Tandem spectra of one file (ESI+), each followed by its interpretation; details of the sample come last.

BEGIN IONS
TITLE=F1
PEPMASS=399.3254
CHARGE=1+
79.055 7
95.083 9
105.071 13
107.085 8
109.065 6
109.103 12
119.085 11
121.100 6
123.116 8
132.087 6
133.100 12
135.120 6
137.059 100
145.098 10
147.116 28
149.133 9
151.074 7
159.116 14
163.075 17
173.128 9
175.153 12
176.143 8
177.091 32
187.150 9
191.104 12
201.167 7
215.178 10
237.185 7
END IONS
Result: The ion is C27H43O2+. Estimated probability 0.98. RT = 426 s.
Candidates, with the chance of each: 0.09 Calcitriol, C=C1C(=CC=C2CCCC3(C)C2CCC3C(C)CCCC(C)(C)O)CC(O)CC1O as [M+H-H2O]+; 0.05 CC(C)C(=O)CCC(C)C1CCC2C3CCC4CC(=O)C=CC4(C)C3CCC12C as [M+H]+; 0.04 CC(C)CCCC(C)C1CCC2C3CCC45OC4C(=O)C=CC5(C)C3CCC12C as [M+H]+; 0.82 none of these
Annotated peaks: 237.185: C15H25O2+; 177.091: C11H13O2+; 163.075: C10H11O2+; 149.133: C11H17+; 147.116: C11H15+; 137.059: C8H9O2+; 123.116: C9H15+; 119.085: C9H11+; 109.065: C7H9O+; 107.085: C8H11+; 79.055: C6H7+

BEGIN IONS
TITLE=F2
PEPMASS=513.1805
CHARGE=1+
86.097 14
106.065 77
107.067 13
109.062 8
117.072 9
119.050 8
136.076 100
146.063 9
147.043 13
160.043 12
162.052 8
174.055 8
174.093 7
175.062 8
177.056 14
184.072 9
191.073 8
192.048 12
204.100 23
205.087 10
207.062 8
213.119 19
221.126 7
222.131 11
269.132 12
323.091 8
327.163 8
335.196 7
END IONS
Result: Formula only (level 4): C23H22F2N8O4, [M+H]+. RT = 235 s.
Annotated peaks: 335.196: C19H23N6+; 323.091: C20H11N4O+; 221.126: C8H13N8+; 213.119: C11H15F2N2+; 174.093: C8H13FNO2+; 174.055: C10H8NO2+; 119.050: C5H8FO2+; 86.097: C5H12N+

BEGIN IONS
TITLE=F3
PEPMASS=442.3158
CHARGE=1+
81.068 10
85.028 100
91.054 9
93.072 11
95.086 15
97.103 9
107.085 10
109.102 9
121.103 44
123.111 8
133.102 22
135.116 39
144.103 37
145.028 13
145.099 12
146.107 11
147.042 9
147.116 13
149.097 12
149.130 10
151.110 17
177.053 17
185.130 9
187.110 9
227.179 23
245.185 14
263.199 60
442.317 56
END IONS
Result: acylcarnitine; CAR 17:2;O2; C24H43NO6; [M+H]+. RT = 344 s.
Annotated peaks: 442.317: C24H44NO6+ (precursor); 263.199: C17H27O2+; 227.179: C17H23+; 147.116: C11H15+; 145.028: C9H5O2+; 135.116: C10H15+; 133.102: C10H13+; 109.102: C8H13+; 107.085: C8H11+; 95.086: C7H11+; 91.054: C7H7+; 85.028: C4H5O2+

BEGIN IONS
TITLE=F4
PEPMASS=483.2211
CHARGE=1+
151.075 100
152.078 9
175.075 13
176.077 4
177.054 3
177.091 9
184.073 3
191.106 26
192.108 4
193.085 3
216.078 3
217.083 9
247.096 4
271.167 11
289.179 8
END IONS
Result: Ion C24H35O10+, likely [M+H]+ of C24H34O10; structure open. Estimated probability 0.90. RT = 286 s.
Annotated peaks: 289.179: C18H25O3+; 247.096: C14H15O4+; 191.106: C12H15O2+; 177.091: C11H13O2+; 175.075: C11H11O2+; 151.075: C9H11O2+

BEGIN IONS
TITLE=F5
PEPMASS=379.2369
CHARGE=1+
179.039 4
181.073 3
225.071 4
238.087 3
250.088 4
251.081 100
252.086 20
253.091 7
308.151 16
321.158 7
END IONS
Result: Ion C24H31N2O2+, likely [M+H]+ of C24H30N2O2; structure open. Likely class: Anthracenes. Estimated probability 0.96. RT = 554 s.
Candidates for C24H30N2O2 [M+H]+, with the chance of each: 0.51 1,4-bis(pentylamino)anthracene-9,10-dione, CCCCCNc1ccc(NCCCCC)c2c1C(=O)c1ccccc1C2=O; 0.10 1,4-bis(3-methylbutylamino)anthracene-9,10-dione, CC(C)CCNc1ccc(NCCC(C)C)c2c1C(=O)c1ccccc1C2=O; 0.39 none of these
Annotated peaks: 321.158: C20H21N2O2+ (loss of C4H10); 308.151: C19H20N2O2+•; 251.081: C15H11N2O2+

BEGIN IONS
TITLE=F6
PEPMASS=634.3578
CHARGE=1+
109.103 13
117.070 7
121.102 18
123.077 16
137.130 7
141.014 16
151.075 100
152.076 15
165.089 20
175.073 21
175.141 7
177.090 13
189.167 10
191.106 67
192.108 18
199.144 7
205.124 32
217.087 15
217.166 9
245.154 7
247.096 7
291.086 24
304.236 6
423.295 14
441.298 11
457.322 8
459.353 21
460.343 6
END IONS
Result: The ion is C34H52NO10+. Estimated probability 0.94. RT = 398 s.
Annotated peaks: 460.343: C28H46NO4+; 441.298: C28H41O4+; 423.295: C21H43O8+; 291.086: C15H15O6+; 247.096: C14H15O4+; 245.154: C16H21O2+; 191.106: C12H15O2+; 177.090: C11H13O2+; 151.075: C9H11O2+; 121.102: C9H13+; 117.070: C9H9+

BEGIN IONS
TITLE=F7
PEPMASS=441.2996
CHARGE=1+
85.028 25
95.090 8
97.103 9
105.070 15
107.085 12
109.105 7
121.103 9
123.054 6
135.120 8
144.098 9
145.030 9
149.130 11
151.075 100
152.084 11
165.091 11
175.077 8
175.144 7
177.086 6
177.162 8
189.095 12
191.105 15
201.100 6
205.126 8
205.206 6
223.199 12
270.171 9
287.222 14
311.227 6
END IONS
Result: The ion is C28H41O4+. Estimated probability 0.96. RT = 397 s.
Annotated peaks: 287.222: C16H31O4+; 165.091: C10H13O2+; 151.075: C9H11O2+; 107.085: C8H11+; 105.070: C8H9+; 85.028: C4H5O2+

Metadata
Sample origin: Mus musculus
Instrument: maXis
Preparation in this study: Fecal extracts analysed by LC-MS/MS on a maXis qTOF instrument; solvent blanks were run between samples.
This injection: treatment: antibiotics (ampicillin, vancomycin, neomycin, metronidazole) and bile acid gavage; method: maXis qTOF, LC-MS/MS; material: feces; time: week 2, t=0
Dataset: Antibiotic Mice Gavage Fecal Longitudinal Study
Tags: Bile Acids, Gavage Mice, Fecal Longitudinal
MassIVE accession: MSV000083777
